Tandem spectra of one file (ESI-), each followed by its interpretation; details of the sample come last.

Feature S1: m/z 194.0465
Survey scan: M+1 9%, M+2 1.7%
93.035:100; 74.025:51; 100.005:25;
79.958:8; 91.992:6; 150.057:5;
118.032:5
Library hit: 4-Hydroxyhippuric acid; C9H9NO4; [M-H]-; O=C(O)CNC(=O)c1ccc(O)cc1. (Benzenoids / Benzene and substituted derivatives). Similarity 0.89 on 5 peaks. It comes off at 200 s. Energy setting: 53.
Annotated peaks: 100.005 C3H2NO3- loss of C6H6O | 93.035 C6H5O- (*c1ccc(O)cc1) | 74.025 C2H4NO2- glycinate

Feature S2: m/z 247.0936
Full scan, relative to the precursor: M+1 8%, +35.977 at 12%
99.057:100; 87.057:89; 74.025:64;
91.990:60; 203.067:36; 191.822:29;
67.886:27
C9H15N2O6-; most likely C9H16N2O6 as [M-H]-. No structure assigned. Likely class: Carboxylic acids and derivatives. Confidence 0.97. It comes off at 369 s. Energy setting: 53.
Annotated peaks: 203.067 C7H11N2O5- loss of C2H4O | 99.057 C4H7N2O- | 87.057 C3H7N2O- | 74.025 C2H4NO2-
Candidates for C9H16N2O6 [M-H]-, with the chance of each: CC(=O)NC(C(=O)NC(CO)C(=O)O)C(C)O (in silico) 10% | CC(O)CC(=O)NCC(=O)NC(CO)C(=O)O (in silico) 3% | something else 87%

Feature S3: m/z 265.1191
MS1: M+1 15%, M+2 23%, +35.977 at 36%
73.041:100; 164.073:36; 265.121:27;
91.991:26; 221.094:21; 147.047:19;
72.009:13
H-Thr-Phe-OH, CC(O)C(N)C(=O)NC(Cc1ccccc1)C(=O)O or a close isomer (C13H18N2O4, [M-H]-). Likely class: Carboxylic acids and derivatives. Confidence 0.92. It comes off at 548 s. Energy setting: 53.
Annotated peaks: 265.121 C13H17N2O4- (precursor) | 221.094 C11H13N2O3- loss of C2H4O | 73.041 C2H5N2O- | 72.009 C2H2NO2-
Candidates for C13H18N2O4 [M-H]-, with the chance of each: H-Thr-Phe-OH, CC(O)C(N)C(=O)NC(Cc1ccccc1)C(=O)O 92% | something else 8%

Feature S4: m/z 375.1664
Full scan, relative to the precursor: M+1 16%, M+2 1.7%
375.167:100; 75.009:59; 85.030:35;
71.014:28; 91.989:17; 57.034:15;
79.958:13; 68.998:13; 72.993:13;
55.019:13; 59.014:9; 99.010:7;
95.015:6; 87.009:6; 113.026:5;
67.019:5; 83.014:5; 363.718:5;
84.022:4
The ion is best explained as C17H27O9-. It comes off at 200 s. Energy setting: 53.
Annotated peaks: 375.167 C17H27O9- (precursor) | 99.010 C4H3O3- | 95.015 C5H3O2- | 87.009 C3H3O3- | 85.030 C4H5O2- | 83.014 C4H3O2- | 75.009 C2H3O3- | 72.993 C2HO3- | 71.014 C3H3O2- | 68.998 C3HO2- | 67.019 C4H3O- | 59.014 C2H3O2- | 57.034 C3H5O- | 55.019 C3H3O-

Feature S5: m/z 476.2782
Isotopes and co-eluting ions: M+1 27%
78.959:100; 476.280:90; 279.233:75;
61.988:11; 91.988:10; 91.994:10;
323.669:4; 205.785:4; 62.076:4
The ion is C23H43NO7P-. Confidence 0.99. It comes off at 461 s. Energy setting: 53.
Annotated peaks: 476.280 C23H43NO7P- (precursor) | 279.233 C18H31O2- | 78.959 O3P-

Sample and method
Species: Mus musculus
Instrument: Thermo Q Exactive Orbitrap
Time: 4 h after injection
Dose: 3 µg per mouse
Material: duodenum intestinal content
Treatment: intracerebroventricular leptin
Run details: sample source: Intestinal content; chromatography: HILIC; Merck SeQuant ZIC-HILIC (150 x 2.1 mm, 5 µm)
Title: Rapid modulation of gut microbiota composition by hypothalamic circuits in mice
